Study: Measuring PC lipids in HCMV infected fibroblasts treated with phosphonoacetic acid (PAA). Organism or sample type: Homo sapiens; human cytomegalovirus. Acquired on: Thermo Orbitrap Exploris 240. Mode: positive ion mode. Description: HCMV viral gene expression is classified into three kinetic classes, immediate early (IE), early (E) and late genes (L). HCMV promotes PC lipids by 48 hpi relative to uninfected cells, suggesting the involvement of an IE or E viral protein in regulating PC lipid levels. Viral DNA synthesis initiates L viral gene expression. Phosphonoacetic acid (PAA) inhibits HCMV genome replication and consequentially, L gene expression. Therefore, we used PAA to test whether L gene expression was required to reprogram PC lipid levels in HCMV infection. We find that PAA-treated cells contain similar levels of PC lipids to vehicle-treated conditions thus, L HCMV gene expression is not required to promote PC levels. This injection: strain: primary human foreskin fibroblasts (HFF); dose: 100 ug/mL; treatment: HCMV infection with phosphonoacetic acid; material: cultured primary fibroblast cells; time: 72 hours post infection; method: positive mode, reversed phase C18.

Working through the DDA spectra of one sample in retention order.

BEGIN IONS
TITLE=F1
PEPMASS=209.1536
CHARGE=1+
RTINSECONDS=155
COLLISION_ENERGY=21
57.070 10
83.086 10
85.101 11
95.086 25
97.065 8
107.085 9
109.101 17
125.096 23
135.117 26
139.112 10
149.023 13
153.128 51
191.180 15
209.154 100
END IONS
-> The ion is C13H21O2+.
Peak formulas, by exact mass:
- 209.154 = C13H21O2+ (precursor)
- 153.128 = C10H17O+ (C3H4O lost)
- 139.112 = C9H15O+ (C4H6O lost)
- 135.117 = C10H15+ (C3H6O2 lost)
- 125.096 = C8H13O+ (C5H8O lost)
- 109.101 = C8H13+
- 107.085 = C8H11+
- 97.065 = C6H9O+
- 95.086 = C7H11+
- 85.101 = C6H13+
- 83.086 = C6H11+
- 57.070 = C4H9+

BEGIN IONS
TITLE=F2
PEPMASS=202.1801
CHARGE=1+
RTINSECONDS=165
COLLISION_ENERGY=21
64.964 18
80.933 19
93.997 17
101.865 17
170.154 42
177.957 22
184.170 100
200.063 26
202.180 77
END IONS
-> The ion is C11H24NO2+.
Chance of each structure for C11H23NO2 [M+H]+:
- 0.17 11-aminoundecanoicacid, NCCCCCCCCCCC(=O)O
- 0.83 none of these
Peak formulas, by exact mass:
- 202.180 = C11H24NO2+ (precursor)
- 184.170 = C11H22NO+ (H2O lost)
- 170.154 = C10H20NO+ (CH4O lost)

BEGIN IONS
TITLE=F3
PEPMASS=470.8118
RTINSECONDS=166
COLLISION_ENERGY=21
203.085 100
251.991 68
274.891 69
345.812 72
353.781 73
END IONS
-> Unassigned.
